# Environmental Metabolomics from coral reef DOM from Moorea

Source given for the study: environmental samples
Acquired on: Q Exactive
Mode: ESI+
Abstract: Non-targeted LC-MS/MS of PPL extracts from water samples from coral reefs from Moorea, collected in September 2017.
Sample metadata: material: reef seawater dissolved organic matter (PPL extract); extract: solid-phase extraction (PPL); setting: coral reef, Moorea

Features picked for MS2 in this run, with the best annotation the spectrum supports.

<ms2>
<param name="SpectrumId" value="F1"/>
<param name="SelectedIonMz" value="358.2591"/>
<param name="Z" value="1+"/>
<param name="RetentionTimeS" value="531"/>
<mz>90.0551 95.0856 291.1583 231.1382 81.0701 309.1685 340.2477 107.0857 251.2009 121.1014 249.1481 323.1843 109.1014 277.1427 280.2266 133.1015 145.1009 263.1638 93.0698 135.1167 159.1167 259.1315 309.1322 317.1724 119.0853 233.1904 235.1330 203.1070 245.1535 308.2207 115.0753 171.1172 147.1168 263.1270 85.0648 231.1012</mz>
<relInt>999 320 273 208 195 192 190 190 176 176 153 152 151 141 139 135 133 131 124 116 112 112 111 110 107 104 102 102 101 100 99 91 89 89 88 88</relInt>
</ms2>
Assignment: Likely formula C19H35NO5 ([M+H]+, ion C19H36NO5+). Estimated probability 0.92.
Ranked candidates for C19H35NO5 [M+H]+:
  CC(NC(=O)CCCCCCCCC(=O)CCCCCCO)C(=O)O (in silico), p=7%
  16-[[(1S)-1-carboxyethyl]amino]-16-oxohexadecanoic acid, CC(NC(=O)CCCCCCCCCCCCCCC(=O)O)C(=O)O (in silico), p=5%
  COC(=O)CNC(=O)CCCCCCCCCCCCCCC(=O)O (in silico), p=3%
  not listed, p=85%
Fragment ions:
  340.2477 C19H34NO4+ (H2O lost)
  280.2266 C17H30NO2+ (C2H6O3 lost)
  263.1638 C16H23O3+ (C3H13NO2 lost)
  251.2009 C16H27O2+
  245.1535 C16H21O2+
  233.1904 C16H25O+
  171.1172 C13H15+
  159.1167 C12H15+
  147.1168 C11H15+
  145.1009 C11H13+
  135.1167 C10H15+
  133.1015 C10H13+
  121.1014 C9H13+
  119.0853 C9H11+
  115.0753 C6H11O2+
  109.1014 C8H13+
  107.0857 C8H11+
  95.0856 C7H11+
  93.0698 C7H9+
  90.0551 C3H8NO2+
  85.0648 C5H9O+
  81.0701 C6H9+

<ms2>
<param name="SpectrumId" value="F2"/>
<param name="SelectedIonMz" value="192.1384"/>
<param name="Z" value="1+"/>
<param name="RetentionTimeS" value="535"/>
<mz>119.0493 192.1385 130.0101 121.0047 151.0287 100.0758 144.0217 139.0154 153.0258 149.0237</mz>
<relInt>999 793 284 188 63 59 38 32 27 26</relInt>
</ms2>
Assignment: Ion formula C12H18NO+; adduct and structure open. Estimated probability 1.00.
Fragment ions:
  192.1385 C12H18NO+ (precursor)
  119.0493 C8H7O+ (C4H11N lost)
  100.0758 C5H10NO+ (C7H8 lost)

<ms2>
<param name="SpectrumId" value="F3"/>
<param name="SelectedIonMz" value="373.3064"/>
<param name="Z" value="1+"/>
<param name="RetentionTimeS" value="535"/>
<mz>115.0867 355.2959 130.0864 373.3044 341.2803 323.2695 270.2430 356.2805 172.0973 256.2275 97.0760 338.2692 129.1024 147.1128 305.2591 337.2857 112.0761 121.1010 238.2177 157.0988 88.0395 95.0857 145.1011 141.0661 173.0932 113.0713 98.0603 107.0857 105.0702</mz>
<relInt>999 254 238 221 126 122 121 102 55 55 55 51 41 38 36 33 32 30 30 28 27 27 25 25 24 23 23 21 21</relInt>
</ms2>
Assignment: Likely formula C20H40N2O4 ([M+H]+, ion C20H41N2O4+). Estimated probability 0.98.
Ranked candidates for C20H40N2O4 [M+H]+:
  CCCCCCCCCCCCC(O)CC(=O)NC(CCCN)C(=O)O (in silico), p=6%
  not listed, p=94%
Fragment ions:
  373.3044 C20H41N2O4+ (precursor)
  356.2805 C20H38NO4+ (NH3 lost)
  355.2959 C20H39N2O3+ (H2O lost)
  341.2803 C19H37N2O3+ (CH4O lost)
  338.2692 C20H36NO3+ (H2O + NH3 lost)
  323.2695 C19H35N2O2+ (CH6O2 lost)
  270.2430 C16H32NO2+
  256.2275 C15H30NO2+
  172.0973 C8H14NO3+
  130.0864 C6H12NO2+
  129.1024 C6H13N2O+
  115.0867 C5H11N2O+
  97.0760 C5H9N2+

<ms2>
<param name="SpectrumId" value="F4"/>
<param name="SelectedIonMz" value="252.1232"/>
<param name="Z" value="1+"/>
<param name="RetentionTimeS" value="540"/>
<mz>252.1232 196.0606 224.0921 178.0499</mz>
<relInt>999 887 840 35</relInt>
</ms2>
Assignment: Ion formula C13H18NO4+; adduct and structure open. Estimated probability 1.00.
Fragment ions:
  252.1232 C13H18NO4+ (precursor)
  224.0921 C11H14NO4+ (C2H4 lost)
  196.0606 C9H10NO4+ (C4H8 lost)

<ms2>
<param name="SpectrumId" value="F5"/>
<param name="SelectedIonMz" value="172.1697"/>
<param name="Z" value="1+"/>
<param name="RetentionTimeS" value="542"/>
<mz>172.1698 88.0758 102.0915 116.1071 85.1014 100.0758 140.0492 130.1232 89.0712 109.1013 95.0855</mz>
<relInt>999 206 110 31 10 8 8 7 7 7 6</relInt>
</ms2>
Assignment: Likely formula C10H21NO ([M+H]+, ion C10H22NO+). Estimated probability 1.00.
Ranked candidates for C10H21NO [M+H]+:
  Decanamide, CCCCCCCCCC(N)=O, p=20%
  not listed, p=80%
Fragment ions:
  172.1698 C10H22NO+ (precursor)
  116.1071 C6H14NO+ (C4H8 lost)
  102.0915 C5H12NO+ (C5H10 lost)
  100.0758 C5H10NO+ (C5H12 lost)
  88.0758 C4H10NO+ (C6H12 lost)
  85.1014 C6H13+ (C4H9NO lost)

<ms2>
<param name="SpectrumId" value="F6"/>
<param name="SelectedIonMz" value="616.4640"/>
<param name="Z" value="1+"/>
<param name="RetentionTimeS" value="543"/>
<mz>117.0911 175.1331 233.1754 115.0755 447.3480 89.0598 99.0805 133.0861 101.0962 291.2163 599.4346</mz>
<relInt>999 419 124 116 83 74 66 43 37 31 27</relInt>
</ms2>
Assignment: PPG (10), CC(O)COC(C)COC(C)COC(C)COC(C)COC(C)COC(C)COC(C)COC(C)COC(C)CO or a close isomer (C30H62O11, [M+NH4]+). Class: Organooxygen compounds. Estimated probability 0.94.
Ranked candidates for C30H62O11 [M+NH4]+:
  PPG (10), CC(O)COC(C)COC(C)COC(C)COC(C)COC(C)COC(C)COC(C)COC(C)COC(C)CO, p=47%
  CC(O)COC(C)COC(C)COC(C)COC(C)COCC(C)OCC(C)OCC(C)OCC(C)OCC(C)O, p=10%
  not listed, p=43%
Fragment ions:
  233.1754 C12H25O4+
  175.1331 C9H19O3+
  133.0861 C6H13O3+
  117.0911 C6H13O2+
  115.0755 C6H11O2+
  99.0805 C6H11O+
  89.0598 C4H9O2+

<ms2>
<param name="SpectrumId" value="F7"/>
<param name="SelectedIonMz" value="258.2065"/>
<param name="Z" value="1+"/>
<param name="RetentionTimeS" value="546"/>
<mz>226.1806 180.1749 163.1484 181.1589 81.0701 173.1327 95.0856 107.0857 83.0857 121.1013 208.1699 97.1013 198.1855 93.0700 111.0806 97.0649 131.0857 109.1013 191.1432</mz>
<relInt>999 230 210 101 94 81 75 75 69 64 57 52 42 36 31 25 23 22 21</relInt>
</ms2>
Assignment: Ion formula C14H28NO3+; adduct and structure open. Estimated probability 1.00.
Fragment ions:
  226.1806 C13H24NO2+ (CH4O lost)
  208.1699 C13H22NO+ (CH6O2 lost)
  198.1855 C12H24NO+ (C2H4O2 lost)
  181.1589 C12H21O+ (C2H7NO2 lost)
  180.1749 C12H22N+ (C2H6O3 lost)
  173.1327 C13H17+ (CH11NO3 lost)
  163.1484 C12H19+ (C2H9NO3 lost)
  121.1013 C9H13+
  107.0857 C8H11+
  97.1013 C7H13+
  95.0856 C7H11+
  83.0857 C6H11+
  81.0701 C6H9+

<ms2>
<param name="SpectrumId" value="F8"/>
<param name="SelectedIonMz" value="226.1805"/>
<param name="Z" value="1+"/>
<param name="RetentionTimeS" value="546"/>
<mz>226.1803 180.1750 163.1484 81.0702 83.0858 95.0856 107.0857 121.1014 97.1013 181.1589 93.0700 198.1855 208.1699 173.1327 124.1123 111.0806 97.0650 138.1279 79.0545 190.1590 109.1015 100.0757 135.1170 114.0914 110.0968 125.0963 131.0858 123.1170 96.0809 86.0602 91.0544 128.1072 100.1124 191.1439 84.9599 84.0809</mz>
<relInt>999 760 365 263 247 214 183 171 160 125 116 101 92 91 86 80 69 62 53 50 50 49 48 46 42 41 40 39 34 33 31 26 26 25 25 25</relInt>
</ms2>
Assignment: Level 3: related to the [M+H-H2O]+ ion of Brassylic acid, O=C(O)CCCCCCCCCCCC(=O)O, with +HN -O (-0.9840 Da). 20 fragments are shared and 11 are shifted. Ion formula C13H24NO2+. Likely change: O replaced by NH (such as acid to amide). Treat the relationship as a lead only. Possibly an in-source product of F7.
Fragment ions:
  226.1803 C13H24NO2+ (precursor)
  208.1699 C13H22NO+ (H2O lost)
  191.1439 C13H19O+ (H2O + NH3 lost)
  190.1590 C13H20N+ (2 H2O lost)
  181.1589 C12H21O+ (CH3NO lost)
  180.1750 C12H22N+ (CH2O2 lost)
  173.1327 C13H17+ (2 H2O + NH3 lost)
  163.1484 C12H19+ (CH5NO2 lost)
  138.1279 C9H16N+ (C4H8O2 lost)
  135.1170 C10H15+ (C3H9NO2 lost)
  131.0858 C10H11+ (C3H13NO2 lost)
  128.1072 C7H14NO+ (C6H10O lost)
  125.0963 C8H13O+
  124.1123 C8H14N+
  123.1170 C9H15+
  121.1014 C9H13+
  114.0914 C6H12NO+
  111.0806 C7H11O+
  110.0968 C7H12N+
  109.1015 C8H13+
  107.0857 C8H11+
  100.0757 C5H10NO+
  97.1013 C7H13+
  97.0650 C6H9O+
  96.0809 C6H10N+
  95.0856 C7H11+
  93.0700 C7H9+
  91.0544 C7H7+
  84.0809 C5H10N+
  83.0858 C6H11+
  81.0702 C6H9+
  79.0545 C6H7+
